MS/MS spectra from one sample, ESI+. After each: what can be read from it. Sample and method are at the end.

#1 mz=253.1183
Dominant [over 50%]: 253.1177 [C12H17N2O4+ (precursor)]
Major [15 to 50%]: 235.1071 [C12H15N2O3+ (loss of H2O)]
Minor [4 to 15%]: 124.0752 [C7H10NO+] 136.0753 [C8H10NO+] 179.0696 [C10H11O3+ (loss of C2H6N2O)] 180.1012 [C10H14NO2+ (loss of C2H3NO2)] 193.0966 [C10H13N2O2+ (loss of C2H4O2)] 207.1123 [C11H15N2O2+ (loss of CH2O2)] 208.0961 [C11H14NO3+ (loss of CH3NO)] 221.0913 [C11H13N2O3+ (loss of CH4O)] 225.1230 [C11H17N2O3+ (loss of CO)] 235.0708 235.1434 236.0909 [C12H14NO4+ (loss of NH3)]
The ion is C12H17N2O4+. Elutes at 141 s.
Candidates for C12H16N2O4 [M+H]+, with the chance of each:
0.08 3-ethyl-2,5-pyrazinedipropanoic acid, CCc1nc(CCC(=O)O)cnc1CCC(=O)O
0.03 O=C1CCN=C(CCCCC2=NCCC(=O)O2)O1
0.89 other

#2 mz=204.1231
Dominant [over 50%]: 126.0912 [C7H12NO+ (loss of C2H6O3)] 154.0861 [C8H12NO2+ (loss of CH6O2)]
Major [15 to 50%]: 70.0649 [C4H8N+] 84.0441 [C4H6NO+] 88.0754 [C4H10NO+] 111.0677 126.0548 [C6H8NO2+ (loss of C3H10O2)] 129.0908 [C7H13O2+ (loss of C2H5NO2)] 138.0548 [C7H8NO2+ (loss of C2H10O2)] 204.1229 [C9H18NO4+ (precursor)]
Minor [4 to 15%]: 97.0645 [C6H9O+] 98.0598 [C5H8NO+] 144.0654 [C6H10NO3+ (loss of C3H8O)] 158.1175 [C8H16NO2+ (loss of CH2O2)]
The ion is C9H18NO4+. Elutes at 142 s.

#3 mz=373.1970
Dominant [over 50%]: 373.1969 [C17H29N2O7+ (precursor)]
Major [15 to 50%]: 285.1444 [C13H21N2O5+ (loss of C4H8O2)]
Minor [4 to 15%]: 358.1733 [C16H26N2O7+•]
Trace [up to 4%]: 86.0962 [C5H12N+] 147.0763 [C5H11N2O3+] 244.1053 298.1523 299.1600 [C14H23N2O5+ (loss of C3H6O2)]
C17H29N2O7+; most likely C17H28N2O7 as [M+H]+. No structure assigned. Elutes at 141 s.

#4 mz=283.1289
Dominant [over 50%]: 283.1280 [C13H19N2O5+ (precursor)]
Major [15 to 50%]: 136.0750 [C8H10NO+] 179.0694 [C10H11O3+] 196.0959 [C10H14NO3+ (loss of C3H5NO2)] 223.1068 [C11H15N2O3+ (loss of C2H4O2)] 265.1175 [C13H17N2O4+ (loss of H2O)] 266.1010 [C13H16NO5+ (loss of NH3)]
Minor [4 to 15%]: 124.0751 [C7H10NO+] 137.0591 [C8H9O2+] 152.0699 [C8H10NO2+] 178.0854 [C10H12NO2+] 237.1231 [C12H17N2O3+ (loss of CH2O2)] 251.1016 [C12H15N2O4+ (loss of CH4O)] 265.1538
The ion is C13H19N2O5+. Likely class: Carboxylic acids and derivatives. Elutes at 142 s.

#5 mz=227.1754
Dominant [over 50%]: 227.1755 [C12H23N2O2+ (precursor)]
Major [15 to 50%]: 96.0806 [C6H10N+] 114.0913 [C6H12NO+] 209.1649 [C12H21N2O+ (loss of H2O)]
Minor [4 to 15%]: 69.0697 [C5H9+] 79.0540 [C6H7+] 113.1072 [C6H13N2+]
Trace [up to 4%]: 97.0646 [C6H9O+] 115.0752 [C6H11O2+]
The ion is C12H23N2O2+. Elutes at 142 s.

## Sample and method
Acquired on: Orbitrap Fusion Lumos
Method: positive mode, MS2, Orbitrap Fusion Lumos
Material: marine dissolved organic matter
Dataset: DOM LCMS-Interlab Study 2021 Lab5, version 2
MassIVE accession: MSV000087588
